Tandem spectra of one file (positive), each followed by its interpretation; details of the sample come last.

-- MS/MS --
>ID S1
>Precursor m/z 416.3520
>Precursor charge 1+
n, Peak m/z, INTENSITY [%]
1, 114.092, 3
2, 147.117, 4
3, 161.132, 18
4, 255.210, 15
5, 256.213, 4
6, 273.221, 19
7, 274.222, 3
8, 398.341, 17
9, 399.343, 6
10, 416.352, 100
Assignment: [M+H]+, C27H45NO2, CC1CCC2(NC1)OC1CC3C4CCC5CC(O)CCC5(C)C4CCC3(C)C1C2C, Tomatidine [level 2]. (Lipids and lipid-like molecules > Steroids and steroid derivatives). Retention time: 4.6 min.
Peak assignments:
  114.092 C6H12NO+
  147.117 C11H15+
  161.132 C12H17+
  255.210 C19H27+
  273.221 C19H29O+
  398.341 C27H44NO+ (H2O lost)
  416.352 C27H46NO2+ (precursor)

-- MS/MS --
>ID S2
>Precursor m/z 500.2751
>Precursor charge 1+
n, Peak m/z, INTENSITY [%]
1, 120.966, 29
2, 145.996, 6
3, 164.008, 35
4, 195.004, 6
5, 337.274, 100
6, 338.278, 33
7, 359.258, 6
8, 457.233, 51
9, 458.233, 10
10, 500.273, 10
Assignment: [M+Na]+ of LPE 18:2, C23H44NO7P. Retention time: 6.6 min.
Peak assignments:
  164.008 C2H8NNaO4P+
  337.274 C21H37O3+
  457.233 C21H39NaO7P+ (C2H5N lost)
  500.273 C23H44NNaO7P+ (precursor)

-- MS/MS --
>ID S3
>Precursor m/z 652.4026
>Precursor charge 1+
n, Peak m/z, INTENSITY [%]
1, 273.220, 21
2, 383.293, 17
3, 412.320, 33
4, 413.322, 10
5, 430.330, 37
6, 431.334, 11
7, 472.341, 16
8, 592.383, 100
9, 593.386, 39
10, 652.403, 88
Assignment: C35H58NO10+; most likely C35H57NO10 as [M+H]+. No structure assigned. Retention time: 4.0 min.
Peak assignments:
  273.220 C19H29O+
  383.293 C26H39O2+
  412.320 C27H42NO2+
  430.330 C27H44NO3+
  472.341 C29H46NO4+
  592.383 C33H54NO8+ (C2H4O2 lost)
  652.403 C35H58NO10+ (precursor)
Ranked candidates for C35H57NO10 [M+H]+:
  CC(=O)OC1CC(CO)CNC12OC1CC3C4CCC5CC(OC6OC(CO)C(O)C(O)C6O)CCC5(C)C4CCC3(C)C1C2C (in silico): 0.15
  something else: 0.85

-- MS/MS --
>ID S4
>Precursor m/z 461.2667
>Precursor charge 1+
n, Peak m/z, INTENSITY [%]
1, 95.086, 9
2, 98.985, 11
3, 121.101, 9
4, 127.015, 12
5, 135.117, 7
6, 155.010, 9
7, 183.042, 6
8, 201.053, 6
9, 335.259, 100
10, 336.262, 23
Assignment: C23H42O7P+; most likely C23H41O7P as [M+H]+. No structure assigned. Class: Glycerophospholipids. Retention time: 7.0 min.
Peak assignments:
  95.086 C7H11+
  98.985 H4O4P+
  121.101 C9H13+
  127.015 C2H8O4P+
  135.117 C10H15+
  155.010 C3H8O5P+
  201.053 C12H9O3+
  335.259 C21H35O3+
Ranked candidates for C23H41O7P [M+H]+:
  CCC=CCC=CCC=CCCCCCCCC(=O)OCC(O)COP(=O)(O)OCC: 0.44
  CCC=CCC=CCC=CCCCCCCCC(=O)OC(CO)COP(=O)(O)OCC (in silico): 0.04
  something else: 0.52

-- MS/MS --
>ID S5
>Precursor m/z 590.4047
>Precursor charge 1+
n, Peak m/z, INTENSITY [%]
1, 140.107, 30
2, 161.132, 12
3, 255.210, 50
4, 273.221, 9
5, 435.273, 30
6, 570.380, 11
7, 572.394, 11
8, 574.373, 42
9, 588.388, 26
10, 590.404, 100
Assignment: Best ion formula, uncertain: C34H56NO7+. Retention time: 4.3 min.
Peak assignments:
  140.107 C8H14NO+
  161.132 C12H17+
  255.210 C19H27+
  273.221 C19H29O+
  435.273 C25H39O6+
  572.394 C34H54NO6+ (H2O lost)
  574.373 C33H52NO7+ (CH4 lost)
  590.404 C34H56NO7+ (precursor)

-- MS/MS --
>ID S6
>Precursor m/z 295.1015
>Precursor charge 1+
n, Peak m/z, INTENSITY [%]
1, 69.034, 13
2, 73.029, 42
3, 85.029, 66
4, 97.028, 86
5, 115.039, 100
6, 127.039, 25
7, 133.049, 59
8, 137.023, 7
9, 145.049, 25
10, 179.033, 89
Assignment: The ion is C11H19O9+. Retention time: 4.0 min.
Peak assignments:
  69.034 C4H5O+
  85.029 C4H5O2+
  97.028 C5H5O2+
  115.039 C5H7O3+
  127.039 C6H7O3+
  133.049 C5H9O4+
  137.023 C7H5O3+
  145.049 C6H9O4+
  179.033 C9H7O4+
Ranked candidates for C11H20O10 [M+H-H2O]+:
  Vicianose, OC1COC(OCC2OC(O)C(O)C(O)C2O)C(O)C1O: 0.05
  beta-Gal-(1->3)-Ara, OCC1OC(OC2C(O)COC(O)C2O)C(O)C(O)C1O: 0.04
  Glcp-(1<->1)-Xylp, OCC1OC(OC2OCC(O)C(O)C2O)C(O)C(O)C1O: 0.04
  something else: 0.87

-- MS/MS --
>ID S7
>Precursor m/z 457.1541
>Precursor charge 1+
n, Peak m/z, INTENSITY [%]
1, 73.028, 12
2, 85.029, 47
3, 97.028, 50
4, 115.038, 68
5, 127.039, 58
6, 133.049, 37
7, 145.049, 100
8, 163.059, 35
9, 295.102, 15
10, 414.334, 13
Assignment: The ion is C17H29O14+. Class: Organooxygen compounds. Retention time: 4.0 min.
Peak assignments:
  73.028 C3H5O2+
  85.029 C4H5O2+
  97.028 C5H5O2+
  115.038 C5H7O3+
  127.039 C6H7O3+
  133.049 C5H9O4+
  145.049 C6H9O4+
  163.059 C6H11O5+
  295.102 C11H19O9+

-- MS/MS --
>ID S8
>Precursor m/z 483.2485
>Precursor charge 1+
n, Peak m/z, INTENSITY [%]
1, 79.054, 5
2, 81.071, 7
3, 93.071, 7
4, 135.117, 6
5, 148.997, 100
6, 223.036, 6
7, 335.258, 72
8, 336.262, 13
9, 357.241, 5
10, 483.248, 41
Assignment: C23H41NaO7P+; most likely C23H41O7P as [M+Na]+. No structure assigned. Class: Glycerophospholipids. Retention time: 7.0 min.
Peak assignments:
  79.054 C6H7+
  135.117 C10H15+
  148.997 C2H7NaO4P+
  335.258 C21H35O3+
  483.248 C23H41NaO7P+ (precursor)
Ranked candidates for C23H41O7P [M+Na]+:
  CCC=CCC=CCC=CCCCCCCCC(=O)OCC(O)COP(=O)(O)OCC: 0.43
  CCC=CCC=CCC=CCCCCCCCC(=O)OC(CO)COP(=O)(O)OCC (in silico): 0.03
  something else: 0.54

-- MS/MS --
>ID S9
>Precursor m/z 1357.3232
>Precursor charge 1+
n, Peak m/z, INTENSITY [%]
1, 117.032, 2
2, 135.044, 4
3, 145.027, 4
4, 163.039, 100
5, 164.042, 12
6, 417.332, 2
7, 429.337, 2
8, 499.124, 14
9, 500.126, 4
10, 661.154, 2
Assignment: The ion is C68H61O30+. Retention time: 4.6 min.
Peak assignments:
  135.044 C8H7O2+
  163.039 C9H7O3+
  499.124 C25H23O11+
Ranked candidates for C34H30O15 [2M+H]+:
  3,4,5-tricaffeoylquinic acid, O=C(C=Cc1ccc(O)c(O)c1)OC1CC(O)(C(=O)O)CC(OC(=O)C=Cc2ccc(O)c(O)c2)C1OC(=O)C=Cc1ccc(O)c(O)c1: 0.30
  1,3,5-Tricaffeoylquinic acid, O=C(C=Cc1ccc(O)c(O)c1)OC1CC(OC(=O)C=Cc2ccc(O)c(O)c2)(C(=O)O)CC(OC(=O)C=Cc2ccc(O)c(O)c2)C1O: 0.16
  O=C(C=Cc1ccc(O)c(O)c1)OC1CCC(O)(C(=O)O)C(OC(=O)C=Cc2ccc(O)c(O)c2)C1OC(=O)C=Cc1ccc(O)c(O)c1: 0.11
  O=C(C=Cc1ccc(O)c(O)c1)OC1CC(OC(=O)C=Cc2ccc(O)c(O)c2)(C(=O)O)CC(O)C1OC(=O)C=Cc1ccc(O)c(O)c1: 0.04
  something else: 0.39

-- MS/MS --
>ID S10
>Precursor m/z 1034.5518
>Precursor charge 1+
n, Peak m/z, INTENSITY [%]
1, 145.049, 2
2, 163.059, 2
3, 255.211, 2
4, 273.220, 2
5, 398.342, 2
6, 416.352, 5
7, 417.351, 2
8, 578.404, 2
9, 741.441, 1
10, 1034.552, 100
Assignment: Level 3: C50H83NO21 | [M+H]+ | Tomatine or isomer | CC1CCC2(NC1)OC1CC3C4CCC5CC(OC6OC(CO)C(OC7OC(CO)C(O)C(OC8OCC(O)C(O)C8O)C7OC7OC(CO)C(O)C(O)C7O)C(O)C6O)CCC5(C)C4CCC3(C)C1C2C. Class: Steroids and steroid derivatives. Retention time: 4.5 min.
Peak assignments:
  145.049 C6H9O4+
  255.211 C19H27+
  273.220 C19H29O+
  398.342 C27H44NO+
  416.352 C27H46NO2+
  1034.552 C50H84NO21+ (precursor)

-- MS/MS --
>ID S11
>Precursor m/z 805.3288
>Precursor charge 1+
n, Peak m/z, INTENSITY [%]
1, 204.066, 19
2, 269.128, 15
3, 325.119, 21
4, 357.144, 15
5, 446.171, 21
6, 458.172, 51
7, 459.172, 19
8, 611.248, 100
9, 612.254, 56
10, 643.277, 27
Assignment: Formula C41H48N4O13, ion [M+H]+. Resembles Ep-PxB-5 (C=CC1=C(C)C(=Cc2[nH]c(C3c4[nH]c(Cc5[nH]c(C=O)c(C)c5CCOC5OC(CO)C(O)C(O)C5O)c(C)c4C(=O)C3C(=O)OC)c(CCC(=O)O)c2C)NC1=O) but not peak for peak; possibly an isomer. Retention time: 5.0 min.
Peak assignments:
  204.066 C11H10NO3+
  269.128 C16H17N2O2+
  325.119 C18H17N2O4+
  357.144 C19H21N2O5+
  446.171 C25H24N3O5+

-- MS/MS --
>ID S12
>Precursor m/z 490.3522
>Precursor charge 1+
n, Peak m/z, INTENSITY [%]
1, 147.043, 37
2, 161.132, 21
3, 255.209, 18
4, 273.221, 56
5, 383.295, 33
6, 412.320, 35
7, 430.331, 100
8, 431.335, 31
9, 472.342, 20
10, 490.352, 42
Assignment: The ion is C29H48NO5+. Class: Steroids and steroid derivatives. Retention time: 4.2 min.
Peak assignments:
  147.043 C9H7O2+
  161.132 C12H17+
  255.209 C19H27+
  273.221 C19H29O+
  383.295 C26H39O2+
  412.320 C27H42NO2+ (C2H6O3 lost)
  430.331 C27H44NO3+ (C2H4O2 lost)
  472.342 C29H46NO4+ (H2O lost)
  490.352 C29H48NO5+ (precursor)

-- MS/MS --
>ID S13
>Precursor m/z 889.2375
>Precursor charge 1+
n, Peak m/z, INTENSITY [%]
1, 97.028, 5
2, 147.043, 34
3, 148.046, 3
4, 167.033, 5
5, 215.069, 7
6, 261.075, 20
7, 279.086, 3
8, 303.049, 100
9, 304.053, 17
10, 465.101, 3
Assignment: The ion is C41H45O22+. Class: Flavonoids. Retention time: 4.1 min.
Peak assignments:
  97.028 C5H5O2+
  147.043 C9H7O2+
  167.033 C8H7O4+
  215.069 C13H11O3+
  261.075 C14H13O5+
  303.049 C15H11O7+

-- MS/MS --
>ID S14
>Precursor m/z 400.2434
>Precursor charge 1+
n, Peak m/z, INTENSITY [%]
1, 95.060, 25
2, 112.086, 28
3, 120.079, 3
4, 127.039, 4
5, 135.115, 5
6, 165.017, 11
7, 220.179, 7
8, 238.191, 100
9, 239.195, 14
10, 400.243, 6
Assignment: C19H34N3O6+; most likely C19H33N3O6 as [M+H]+. No structure assigned. Retention time: 3.9 min.
Peak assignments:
  95.060 C5H7N2+
  112.086 C5H10N3+
  127.039 C6H7O3+
  165.017 C8H5O4+
  220.179 C13H22N3+
  238.191 C13H24N3O+
  400.243 C19H34N3O6+ (precursor)
Ranked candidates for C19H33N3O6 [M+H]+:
  CCCCCCCC(=O)NCCc1cncn1C1OC(CO)C(O)C(O)C1O (in silico): 0.18
  something else: 0.82

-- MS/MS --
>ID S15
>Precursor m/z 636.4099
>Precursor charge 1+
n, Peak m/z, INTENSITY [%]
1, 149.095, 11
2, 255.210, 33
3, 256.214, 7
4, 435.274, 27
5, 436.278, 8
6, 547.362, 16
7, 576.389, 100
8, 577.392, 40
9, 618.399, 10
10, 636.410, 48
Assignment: C35H58NO9+; most likely C35H57NO9 as [M+H]+. No structure assigned. Class: Steroids and steroid derivatives. Retention time: 4.3 min.
Peak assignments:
  149.095 C10H13O+
  255.210 C19H27+
  435.274 C25H39O6+
  547.362 C32H51O7+ (C3H7NO2 lost)
  576.389 C33H54NO7+ (C2H4O2 lost)
  618.399 C35H56NO8+ (H2O lost)
  636.410 C35H58NO9+ (precursor)
Ranked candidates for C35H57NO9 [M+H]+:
  CC(=O)OC1CC(C)CNC12OC1CC3C4CCC5CC(OC6OC(CO)C(O)C(O)C6O)CCC5(C)C4CCC3(C)C1C2C (in silico): 0.19
  something else: 0.81

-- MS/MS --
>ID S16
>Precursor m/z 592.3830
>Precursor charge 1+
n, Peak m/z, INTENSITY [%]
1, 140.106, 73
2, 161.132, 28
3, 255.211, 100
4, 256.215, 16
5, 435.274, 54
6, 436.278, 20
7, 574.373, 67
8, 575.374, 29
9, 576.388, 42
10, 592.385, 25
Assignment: C33H54NO8+; most likely C33H53NO8 as [M+H]+. No structure assigned. Class: Steroids and steroid derivatives. Retention time: 4.4 min.
Peak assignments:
  140.106 C8H14NO+
  161.132 C12H17+
  255.211 C19H27+
  435.274 C25H39O6+
  574.373 C33H52NO7+ (H2O lost)
  592.385 C33H54NO8+ (precursor)

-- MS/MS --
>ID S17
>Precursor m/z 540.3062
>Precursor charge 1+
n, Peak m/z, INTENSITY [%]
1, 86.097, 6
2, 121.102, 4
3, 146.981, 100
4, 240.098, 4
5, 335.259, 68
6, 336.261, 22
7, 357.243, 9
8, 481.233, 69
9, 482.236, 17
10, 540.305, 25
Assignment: C26H48NNaO7P+; most likely C26H48NO7P as [M+Na]+. No structure assigned. Retention time: 6.4 min.
Peak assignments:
  146.981 C2H5NaO4P+
  335.259 C21H35O3+
  357.243 C23H33O3+
  481.233 C23H39NaO7P+ (C3H9N lost)
  540.305 C26H48NNaO7P+ (precursor)

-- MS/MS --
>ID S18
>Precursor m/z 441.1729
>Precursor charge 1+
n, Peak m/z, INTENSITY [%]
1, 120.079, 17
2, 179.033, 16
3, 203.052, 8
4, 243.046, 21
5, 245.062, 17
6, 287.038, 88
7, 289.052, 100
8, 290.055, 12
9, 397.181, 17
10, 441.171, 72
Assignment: C19H30NaO10+; most likely C19H30O10 as [M+Na]+. No structure assigned. Retention time: 3.8 min.
Peak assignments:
  179.033 C9H7O4+
  203.052 C6H12NaO6+
  243.046 C8H12NaO7+
  245.062 C8H14NaO7+
  287.038 C9H12NaO9+
  289.052 C9H14NaO9+
  397.181 C18H30NaO8+ (CO2 lost)
  441.171 C19H30NaO10+ (precursor)

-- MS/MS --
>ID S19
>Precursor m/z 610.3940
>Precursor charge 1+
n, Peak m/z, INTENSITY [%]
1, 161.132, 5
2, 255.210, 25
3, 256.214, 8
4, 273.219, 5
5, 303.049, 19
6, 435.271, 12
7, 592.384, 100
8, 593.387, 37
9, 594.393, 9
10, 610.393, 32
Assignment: C33H56NO9+; most likely C33H55NO9 as [M+H]+. No structure assigned. Class: Steroids and steroid derivatives. Retention time: 3.9 min.
Peak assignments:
  161.132 C12H17+
  255.210 C19H27+
  273.219 C19H29O+
  303.049 C15H11O7+
  592.384 C33H54NO8+ (H2O lost)
  610.393 C33H56NO9+ (precursor)
Ranked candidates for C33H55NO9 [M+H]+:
  CC1C2C(CC3C4CCC5CC(OC6OC(CO)C(O)C(O)C6O)CCC5(C)C4CCC32C)OC12NCC(CO)CC2O (in silico): 0.18
  something else: 0.82

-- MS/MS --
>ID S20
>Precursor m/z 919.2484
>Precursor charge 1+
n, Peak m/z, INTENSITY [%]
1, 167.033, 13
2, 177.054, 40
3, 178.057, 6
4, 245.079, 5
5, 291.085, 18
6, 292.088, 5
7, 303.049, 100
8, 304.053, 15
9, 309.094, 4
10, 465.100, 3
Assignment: The ion is C42H47O23+. Class: Flavonoids. Retention time: 4.1 min.
Peak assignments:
  167.033 C8H7O4+
  177.054 C10H9O3+
  245.079 C14H13O4+
  291.085 C15H15O6+
  303.049 C15H11O7+

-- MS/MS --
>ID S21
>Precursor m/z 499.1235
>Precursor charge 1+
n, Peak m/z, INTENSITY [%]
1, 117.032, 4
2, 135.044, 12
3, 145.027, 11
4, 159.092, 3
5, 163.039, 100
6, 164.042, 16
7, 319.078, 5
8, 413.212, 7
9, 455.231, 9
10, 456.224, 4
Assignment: C25H24O12, seen as [M+H-H2O]+. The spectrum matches Isochlorogenic acid A, O=C(C=Cc1ccc(O)c(O)c1)OC1CC(O)(C(=O)O)CC(OC(=O)C=Cc2ccc(O)c(O)c2)C1O (MSI level 2). Could also be Cynarin (O=C(C=Cc1ccc(O)c(O)c1)OC1CC(OC(=O)C=Cc2ccc(O)c(O)c2)(C(=O)O)CC(O)C1O). Retention time: 4.6 min.
Peak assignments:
  135.044 C8H7O2+
  145.027 C9H5O2+
  163.039 C9H7O3+

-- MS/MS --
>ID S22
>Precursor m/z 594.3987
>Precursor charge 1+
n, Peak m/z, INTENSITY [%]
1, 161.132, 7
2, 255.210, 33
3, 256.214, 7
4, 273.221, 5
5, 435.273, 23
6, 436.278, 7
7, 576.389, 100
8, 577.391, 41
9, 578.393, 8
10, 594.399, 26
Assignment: C33H56NO8+; most likely C33H55NO8 as [M+H]+. No structure assigned. Class: Steroids and steroid derivatives. Retention time: 4.0 min.
Peak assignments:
  161.132 C12H17+
  255.210 C19H27+
  273.221 C19H29O+
  435.273 C25H39O6+
  576.389 C33H54NO7+ (H2O lost)
  594.399 C33H56NO8+ (precursor)
Ranked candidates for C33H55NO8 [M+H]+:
  CC1CNC2(OC3CC4C5CCC6CC(OC7OC(CO)C(O)C(O)C7O)CCC6(C)C5CCC4(C)C3C2C)C(O)C1 (in silico): 0.18
  something else: 0.82

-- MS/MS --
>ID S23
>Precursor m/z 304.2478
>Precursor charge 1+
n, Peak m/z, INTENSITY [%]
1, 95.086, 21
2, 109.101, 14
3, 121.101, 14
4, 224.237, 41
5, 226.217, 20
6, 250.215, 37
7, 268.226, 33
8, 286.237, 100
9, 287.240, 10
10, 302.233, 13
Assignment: C16H34NO4+; most likely C16H33NO4 as [M+H]+. No structure assigned. Retention time: 3.8 min.
Peak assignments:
  95.086 C7H11+
  109.101 C8H13+
  121.101 C9H13+
  224.237 C15H30N+ (CH4O4 lost)
  226.217 C14H28NO+ (C2H6O3 lost)
  250.215 C16H28NO+ (3 H2O lost)
  268.226 C16H30NO2+ (2 H2O lost)
  286.237 C16H32NO3+ (H2O lost)

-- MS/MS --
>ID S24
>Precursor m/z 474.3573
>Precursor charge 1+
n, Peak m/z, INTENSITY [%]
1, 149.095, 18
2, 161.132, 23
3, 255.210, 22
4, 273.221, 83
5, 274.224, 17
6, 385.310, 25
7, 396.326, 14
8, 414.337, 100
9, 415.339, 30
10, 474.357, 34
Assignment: The ion is C29H48NO4+. Retention time: 4.3 min.
Peak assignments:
  149.095 C10H13O+
  161.132 C12H17+
  255.210 C19H27+
  273.221 C19H29O+
  385.310 C26H41O2+ (C3H7NO2 lost)
  396.326 C27H42NO+ (C2H6O3 lost)
  414.337 C27H44NO2+ (C2H4O2 lost)
  474.357 C29H48NO4+ (precursor)

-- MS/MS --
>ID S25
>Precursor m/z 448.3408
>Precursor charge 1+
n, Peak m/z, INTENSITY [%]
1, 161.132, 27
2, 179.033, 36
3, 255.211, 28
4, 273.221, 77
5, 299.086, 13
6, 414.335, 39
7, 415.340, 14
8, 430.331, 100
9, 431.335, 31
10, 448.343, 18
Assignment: The ion is C27H46NO4+. Class: Steroids and steroid derivatives. Retention time: 4.1 min.
Peak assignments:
  161.132 C12H17+
  179.033 C9H7O4+
  255.211 C19H27+
  273.221 C19H29O+
  430.331 C27H44NO3+ (H2O lost)
  448.343 C27H46NO4+ (precursor)

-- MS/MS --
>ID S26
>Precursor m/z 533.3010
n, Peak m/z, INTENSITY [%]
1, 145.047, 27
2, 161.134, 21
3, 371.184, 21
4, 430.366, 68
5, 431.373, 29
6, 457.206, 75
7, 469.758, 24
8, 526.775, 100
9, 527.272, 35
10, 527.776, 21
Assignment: Not annotated. Retention time: 4.7 min.

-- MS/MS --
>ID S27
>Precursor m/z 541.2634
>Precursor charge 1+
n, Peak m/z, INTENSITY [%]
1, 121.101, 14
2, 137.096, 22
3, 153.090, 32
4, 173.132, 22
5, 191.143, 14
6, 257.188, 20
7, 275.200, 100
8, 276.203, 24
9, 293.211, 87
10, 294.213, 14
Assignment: The ion is C27H41O11+. Retention time: 4.9 min.
Peak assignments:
  121.101 C9H13+
  137.096 C9H13O+
  153.090 C9H13O2+
  173.132 C13H17+
  191.143 C13H19O+
  257.188 C18H25O+
  275.200 C18H27O2+
  293.211 C18H29O3+

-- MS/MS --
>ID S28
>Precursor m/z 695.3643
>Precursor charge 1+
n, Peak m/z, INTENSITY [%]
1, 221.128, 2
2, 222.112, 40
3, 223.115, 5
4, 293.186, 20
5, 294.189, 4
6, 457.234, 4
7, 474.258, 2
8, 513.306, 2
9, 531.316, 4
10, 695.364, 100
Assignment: C37H51N4O9+; most likely C37H50N4O9 as [M+H]+. No structure assigned. Retention time: 3.7 min.
Peak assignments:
  221.128 C12H17N2O2+
  222.112 C12H16NO3+
  293.186 C16H25N2O3+
  457.234 C25H33N2O6+
  474.258 C25H36N3O6+
  531.316 C28H43N4O6+
  695.364 C37H51N4O9+ (precursor)
Ranked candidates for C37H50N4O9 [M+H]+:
  NCCCN(CCCCN(CCCNC(=O)CCc1ccc(O)c(O)c1)C(=O)CCc1ccc(O)c(O)c1)C(=O)CCc1ccc(O)c(O)c1: 0.19
  O=C(CCc1ccc(O)c(O)c1)NCCCNCCCCN(CCCNC(=O)CCc1ccc(O)c(O)c1)C(=O)CCc1ccc(O)c(O)c1 (in silico): 0.19
  something else: 0.62

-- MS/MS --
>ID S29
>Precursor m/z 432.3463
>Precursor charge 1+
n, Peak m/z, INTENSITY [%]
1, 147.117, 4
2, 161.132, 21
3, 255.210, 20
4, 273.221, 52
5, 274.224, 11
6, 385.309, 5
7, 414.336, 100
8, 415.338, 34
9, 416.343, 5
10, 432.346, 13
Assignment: C27H46NO3+; most likely C27H45NO3 as [M+H]+. No structure assigned. Class: Steroids and steroid derivatives. Retention time: 4.0 min.
Peak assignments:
  147.117 C11H15+
  161.132 C12H17+
  255.210 C19H27+
  273.221 C19H29O+
  385.309 C26H41O2+ (CH5NO lost)
  414.336 C27H44NO2+ (H2O lost)
  432.346 C27H46NO3+ (precursor)
Ranked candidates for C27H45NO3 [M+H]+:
  CC1CNC2(OC3CC4C5CCC6CC(O)CCC6(C)C5CCC4(C)C3C2C)C(O)C1: 0.09
  CC1CNC2C(C)C3C(CC4C5CCC6CC(O)CCC6(C)C5CCC43C)OC2(O)C1: 0.04
  CC1CNC2(CC1O)OC1CC3C4CCC5CC(O)CCC5(C)C4CCC3(C)C1C2C: 0.04
  something else: 0.83

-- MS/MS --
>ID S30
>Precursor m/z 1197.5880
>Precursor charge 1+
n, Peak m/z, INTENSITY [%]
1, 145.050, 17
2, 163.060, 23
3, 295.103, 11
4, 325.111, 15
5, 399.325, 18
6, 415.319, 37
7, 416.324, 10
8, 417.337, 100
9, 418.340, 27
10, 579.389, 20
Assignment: The ion is C56H93O27+. Class: Steroids and steroid derivatives. Retention time: 4.4 min.
Peak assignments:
  145.050 C6H9O4+
  163.060 C6H11O5+
  295.103 C11H19O9+
  325.111 C12H21O10+
  399.325 C27H43O2+
  415.319 C27H43O3+
  417.337 C27H45O3+

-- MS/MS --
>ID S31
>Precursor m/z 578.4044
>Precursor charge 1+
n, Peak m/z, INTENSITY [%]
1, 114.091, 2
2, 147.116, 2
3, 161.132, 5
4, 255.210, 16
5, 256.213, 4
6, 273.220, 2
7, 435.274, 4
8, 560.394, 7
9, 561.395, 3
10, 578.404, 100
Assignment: The ion is C33H56NO7+. Class: Steroids and steroid derivatives. Retention time: 4.2 min.
Peak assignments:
  114.091 C6H12NO+
  147.116 C11H15+
  161.132 C12H17+
  255.210 C19H27+
  273.220 C19H29O+
  435.274 C25H39O6+
  560.394 C33H54NO6+ (H2O lost)
  578.404 C33H56NO7+ (precursor)

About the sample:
Source given for the study: food metagenome
Mass spectrometer: maXis
Preparation in this study: Ethanol extraction (FoodOmics protocol); C18 reversed-phase UHPLC; Bruker maXis Impact qTOF, positive polarity, MS and MS/MS.
Method: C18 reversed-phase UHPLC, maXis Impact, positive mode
Material: tomato
Extract: ethanol
Time: Day 0
Data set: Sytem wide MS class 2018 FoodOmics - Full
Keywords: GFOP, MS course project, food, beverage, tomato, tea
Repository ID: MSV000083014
